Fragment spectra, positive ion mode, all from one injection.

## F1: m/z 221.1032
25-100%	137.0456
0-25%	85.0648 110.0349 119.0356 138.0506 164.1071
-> C10H13N4O2+; most likely C10H12N4O2 as [M+H]+. No structure assigned. Likely class: Imidazopyrimidines. Estimated probability 0.96. Eluted at 6.1 min.
Annotated peaks: 85.0648: C5H9O+ (loss of C5H4N4O); 110.0349: C4H4N3O+ (loss of C6H9NO); 119.0356: C5H3N4+ (loss of C5H10O2); 137.0456: C5H5N4O+ (loss of C5H8O)
Chance of each structure for C10H12N4O2 [M+H]+: 2-(6-oxo-1H-purin-9-yl)pentanal, CCCC(C=O)n1cnc2c(=O)[nH]cnc21, p=0.28; 9-[(E)-4-hydroxy-3-methylbut-2-enyl]-1H-purin-6-one, CC(=CCn1cnc2c(=O)[nH]cnc21)CO, p=0.13; 2-(6-oxo-1H-purin-7-yl)pentanal, CCCC(C=O)n1cnc2nc[nH]c(=O)c21, p=0.09; 9-(4-oxopentan-2-yl)-1H-purin-6-one, CC(=O)CC(C)n1cnc2c(=O)[nH]cnc21, p=0.07; 7-(4-oxopentan-2-yl)-1H-purin-6-one, CC(=O)CC(C)n1cnc2nc[nH]c(=O)c21, p=0.05; other, p=0.38

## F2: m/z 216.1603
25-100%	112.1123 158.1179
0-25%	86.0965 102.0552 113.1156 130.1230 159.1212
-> C11H22NO3+; most likely C11H21NO3 as [M+H]+. No structure assigned. Likely class: Carboxylic acids and derivatives. Estimated probability 0.99. Eluted at 5.5 min.
Annotated peaks: 86.0965: C5H12N+ (loss of C6H10O3); 102.0552: C4H8NO2+ (loss of C7H14O); 112.1123: C7H14N+ (loss of C4H8O3); 130.1230: C7H16NO+ (loss of C4H6O2); 158.1179: C8H16NO2+ (loss of C3H6O)
Chance of each structure for C11H21NO3 [M+H]+: CCC(C)C(NC(C)CC(C)=O)C(=O)O, p=0.38; CC(=O)CC(C)NC(CC(C)C)C(=O)O, p=0.03; other, p=0.59

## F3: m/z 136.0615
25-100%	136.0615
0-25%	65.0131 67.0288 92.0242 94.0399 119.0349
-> Neutral formula C5H5N5 ([M+H]+); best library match Adenine, SMILES Nc1nc[nH]c2ncnc1-2. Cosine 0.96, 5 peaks. Eluted at 5.9 min.
Annotated peaks: 65.0131: C3HN2+ (loss of C2H5N3); 67.0288: C3H3N2+ (loss of C2H3N3); 92.0242: C4H2N3+ (loss of CH4N2); 94.0399: C4H4N3+ (loss of CH2N2); 119.0349: C5H3N4+ (loss of NH3); 136.0615: precursor

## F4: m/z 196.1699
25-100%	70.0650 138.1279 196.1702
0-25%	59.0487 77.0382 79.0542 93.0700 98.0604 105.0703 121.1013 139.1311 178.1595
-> Ion formula C12H22NO+; adduct and structure open. Estimated probability 1.00. Eluted at 6.2 min.
Annotated peaks: 70.0650: C4H8N+ (loss of C8H14O); 77.0382: C6H5+ (loss of C6H17NO); 79.0542: C6H7+ (loss of C6H15NO); 93.0700: C7H9+ (loss of C5H13NO); 98.0604: C5H8NO+ (loss of C7H14); 105.0703: C8H9+ (loss of C4H13NO); 121.1013: C9H13+ (loss of C3H9NO); 138.1279: C9H16N+ (loss of C3H6O); 178.1595: C12H20N+ (loss of H2O); 196.1702: precursor

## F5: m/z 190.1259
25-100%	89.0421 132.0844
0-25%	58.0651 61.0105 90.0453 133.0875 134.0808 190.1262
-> C9H20NOS+; most likely C9H19NOS as [M+H]+. No structure assigned. Likely class: Organooxygen compounds. Estimated probability 1.00. Eluted at 5.2 min.
Annotated peaks: 58.0651: C3H8N+ (loss of C6H12OS); 61.0105: C2H5S+ (loss of C7H15NO); 89.0421: C4H9S+ (loss of C5H11NO); 132.0844: C6H14NS+ (loss of C3H6O); 190.1262: precursor
Chance of each structure for C9H19NOS [M+H]+: CSCCCNC(C)CC(C)=O (in silico), p=0.20; other, p=0.80

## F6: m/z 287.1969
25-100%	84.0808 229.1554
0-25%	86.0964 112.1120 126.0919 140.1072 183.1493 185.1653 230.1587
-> C14H27N2O4+; most likely C14H26N2O4 as [M+H]+. No structure assigned. Likely class: Carboxylic acids and derivatives. Estimated probability 0.97. Eluted at 5.2 min.
Annotated peaks: 84.0808: C5H10N+; 86.0964: C5H12N+; 112.1120: C7H14N+ (loss of C7H13NO4); 126.0919: C7H12NO+ (loss of C7H15NO3); 183.1493: C10H19N2O+ (loss of C4H8O3); 185.1653: C10H21N2O+ (loss of C4H6O3); 229.1554: C11H21N2O3+ (loss of C3H6O)

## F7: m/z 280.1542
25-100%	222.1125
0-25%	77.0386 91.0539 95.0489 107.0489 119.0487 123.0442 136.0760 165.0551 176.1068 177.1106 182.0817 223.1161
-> Ion formula C15H22NO4+; adduct and structure open. Likely class: Carboxylic acids and derivatives. Estimated probability 0.98. Eluted at 5.9 min.
Annotated peaks: 77.0386: C6H5+; 91.0539: C7H7+ (loss of C8H15NO4); 95.0489: C6H7O+ (loss of C9H15NO3); 107.0489: C7H7O+ (loss of C8H15NO3); 119.0487: C8H7O+ (loss of C7H15NO3); 123.0442: C7H7O2+ (loss of C8H15NO2); 136.0760: C8H10NO+ (loss of C7H12O3); 165.0551: C9H9O3+ (loss of C6H13NO); 176.1068: C11H14NO+ (loss of C4H8O3); 182.0817: C9H12NO3+ (loss of C6H10O); 222.1125: C12H16NO3+ (loss of C3H6O)

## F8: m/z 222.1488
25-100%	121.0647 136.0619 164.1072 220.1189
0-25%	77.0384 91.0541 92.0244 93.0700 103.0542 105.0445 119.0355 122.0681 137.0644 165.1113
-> Ion formula C13H20NO2+; adduct and structure open. Likely class: Phenols. Estimated probability 1.00. Eluted at 5.8 min.
Annotated peaks: 77.0384: C6H5+ (loss of C7H15NO2); 91.0541: C7H7+ (loss of C6H13NO2); 93.0700: C7H9+ (loss of C6H11NO2); 103.0542: C8H7+ (loss of C5H13NO2); 121.0647: C8H9O+ (loss of C5H11NO); 164.1072: C10H14NO+ (loss of C3H6O)

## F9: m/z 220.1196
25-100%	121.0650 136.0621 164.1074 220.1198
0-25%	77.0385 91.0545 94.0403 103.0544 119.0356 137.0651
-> C10H14N5O+; most likely C10H13N5O as [M+H]+. No structure assigned. Likely class: Imidazopyrimidines. Estimated probability 0.98. Eluted at 5.8 min.
Annotated peaks: 77.0385: C6H5+ (loss of C4H9N5O); 91.0545: C7H7+ (loss of C3H7N5O); 119.0356: C5H3N4+ (loss of C5H11NO); 136.0621: C5H6N5+ (loss of C5H8O); 220.1198: precursor

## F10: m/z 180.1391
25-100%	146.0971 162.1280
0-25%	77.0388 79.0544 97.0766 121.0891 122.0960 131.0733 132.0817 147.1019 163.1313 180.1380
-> Ion formula C11H18NO+; adduct and structure open. Estimated probability 1.00. Eluted at 5.8 min.
Annotated peaks: 77.0388: C6H5+ (loss of C5H13NO); 79.0544: C6H7+ (loss of C5H11NO); 122.0960: C8H12N+ (loss of C3H6O); 146.0971: C10H12N+ (loss of CH6O); 162.1280: C11H16N+ (loss of H2O); 180.1380: precursor

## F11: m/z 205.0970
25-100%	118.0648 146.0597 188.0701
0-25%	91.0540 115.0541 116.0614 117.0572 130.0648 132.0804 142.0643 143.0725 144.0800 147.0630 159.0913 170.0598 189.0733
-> Putatively Tryptophan (C11H12N2O2, [M+H]+): NC(Cc1c[nH]c2ccccc12)C(=O)O. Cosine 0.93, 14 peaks. Eluted at 5.9 min.
Annotated peaks: 91.0540: C7H7+ (loss of C4H6N2O2); 115.0541: C9H7+ (loss of C2H6N2O2); 118.0648: C8H8N+ (piece *c1c[nH]c2ccccc12); 130.0648: C9H8N+ indolylmethyl (quinolinium); 132.0804: C9H10N+ (piece *Cc1c[nH]c2ccccc12); 142.0643: C10H8N+ (loss of CH5NO2); 144.0800: C10H10N+ (loss of CH3NO2); 146.0597: C9H8NO+ (loss of C2H5NO); 159.0913: C10H11N2+ tryptophan immonium; 170.0598: C11H8NO+ (loss of H2O + NH3); 188.0701: C11H10NO2+ (loss of NH3)

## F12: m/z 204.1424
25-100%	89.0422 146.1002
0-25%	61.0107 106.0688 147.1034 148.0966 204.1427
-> C10H22NOS+; most likely C10H21NOS as [M+H]+. No structure assigned. Estimated probability 0.99. Eluted at 6.0 min.
Annotated peaks: 61.0107: C2H5S+ (loss of C8H17NO); 89.0422: C4H9S+ (loss of C6H13NO); 106.0688: C4H12NS+ (loss of C6H10O); 146.1002: C7H16NS+ (loss of C3H6O); 204.1427: precursor
Chance of each structure for C10H21NOS [M+H]+: CSCCCNC(C)(C)CC(C)=O (in silico), p=0.18; other, p=0.82

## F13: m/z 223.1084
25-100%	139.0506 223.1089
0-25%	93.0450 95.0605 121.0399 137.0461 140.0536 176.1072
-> C11H15N2O3+; most likely C11H14N2O3 as [M+H]+. No structure assigned. Estimated probability 0.99. Eluted at 5.1 min.
Annotated peaks: 93.0450: C5H5N2+ (loss of C6H10O3); 95.0605: C5H7N2+ (loss of C6H8O3); 121.0399: C6H5N2O+ (loss of C5H10O2); 139.0506: C6H7N2O2+ (loss of C5H8O); 223.1089: precursor

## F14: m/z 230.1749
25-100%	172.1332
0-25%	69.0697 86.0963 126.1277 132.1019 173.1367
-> C12H24NO3+; most likely C12H23NO3 as [M+H]+. No structure assigned. Likely class: Carboxylic acids and derivatives. Estimated probability 0.95. Eluted at 6.3 min.
Annotated peaks: 86.0963: C5H12N+ (loss of C7H12O3); 126.1277: C8H16N+ (loss of C4H8O3); 132.1019: C6H14NO2+ (loss of C6H10O); 172.1332: C9H18NO2+ (loss of C3H6O)
Chance of each structure for C12H23NO3 [M+H]+: 4-methyl-2-[(2-methyl-4-oxopentan-2-yl)amino]pentanoic acid, CC(=O)CC(C)(C)NC(CC(C)C)C(=O)O, p=0.08; CCC(C)C(NC(C)(C)CC(C)=O)C(=O)O (in silico), p=0.05; other, p=0.87

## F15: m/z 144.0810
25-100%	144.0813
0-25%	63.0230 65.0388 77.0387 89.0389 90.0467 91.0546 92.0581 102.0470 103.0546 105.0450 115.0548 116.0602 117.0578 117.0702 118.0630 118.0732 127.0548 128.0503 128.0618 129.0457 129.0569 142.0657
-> Ion formula C10H10N+; adduct and structure open. Estimated probability 1.00. Eluted at 6.2 min.
Annotated peaks: 65.0388: C5H5+ (loss of C5H5N); 77.0387: C6H5+ (loss of C4H5N); 89.0389: C7H5+ (loss of C3H5N); 91.0546: C7H7+ (loss of C3H3N); 103.0546: C8H7+ (loss of C2H3N); 115.0548: C9H7+ (loss of CH3N); 117.0702: C9H9+ (loss of HCN); 127.0548: C10H7+ (loss of NH3); 128.0503: C9H6N+ (loss of CH4); 144.0813: precursor

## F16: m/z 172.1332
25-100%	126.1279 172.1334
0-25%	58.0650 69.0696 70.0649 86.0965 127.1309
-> Ion formula C9H18NO2+; adduct and structure open. Likely class: Carboxylic acids and derivatives. Estimated probability 1.00. Co-elutes with F14, which gives this ion as a fragment: possibly formed in the source. Eluted at 6.3 min.
Annotated peaks: 58.0650: C3H8N+ (loss of C6H10O2); 69.0696: C5H9+ (loss of C4H9NO2); 70.0649: C4H8N+ (loss of C5H10O2); 86.0965: C5H12N+ (loss of C4H6O2); 126.1279: C8H16N+ (loss of CH2O2); 172.1334: precursor

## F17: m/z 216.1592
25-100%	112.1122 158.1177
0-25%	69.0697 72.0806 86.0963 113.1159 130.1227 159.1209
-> C11H22NO3+; most likely C11H21NO3 as [M+H]+. No structure assigned. Likely class: Carboxylic acids and derivatives. Estimated probability 0.99. Eluted at 4.8 min.
Annotated peaks: 69.0697: C5H9+ (loss of C6H13NO3); 72.0806: C4H10N+ (loss of C7H12O3); 86.0963: C5H12N+ (loss of C6H10O3); 112.1122: C7H14N+ (loss of C4H8O3); 130.1227: C7H16NO+ (loss of C4H6O2); 158.1177: C8H16NO2+ (loss of C3H6O)
Chance of each structure for C11H21NO3 [M+H]+: CCC(C)C(NC(C)CC(C)=O)C(=O)O, p=0.38; CC(=O)CC(C)NC(CC(C)C)C(=O)O, p=0.03; other, p=0.59

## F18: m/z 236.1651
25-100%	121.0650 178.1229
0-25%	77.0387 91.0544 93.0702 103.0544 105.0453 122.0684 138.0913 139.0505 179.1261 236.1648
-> C14H22NO2+; most likely C14H21NO2 as [M+H]+. No structure assigned. Estimated probability 0.99. Eluted at 6.2 min.
Annotated peaks: 77.0387: C6H5+ (loss of C8H17NO2); 91.0544: C7H7+ (loss of C7H15NO2); 93.0702: C7H9+ (loss of C7H13NO2); 103.0544: C8H7+ (loss of C6H15NO2); 121.0650: C8H9O+ (loss of C6H13NO); 138.0913: C8H12NO+ (loss of C6H10O); 178.1229: C11H16NO+ (loss of C3H6O); 236.1648: precursor

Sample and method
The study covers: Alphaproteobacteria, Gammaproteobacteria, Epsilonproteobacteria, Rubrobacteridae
Acquired on: maXis
Material: bacterial cells
Method: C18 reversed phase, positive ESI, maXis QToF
Extract: acetone extract of biomass
Dataset: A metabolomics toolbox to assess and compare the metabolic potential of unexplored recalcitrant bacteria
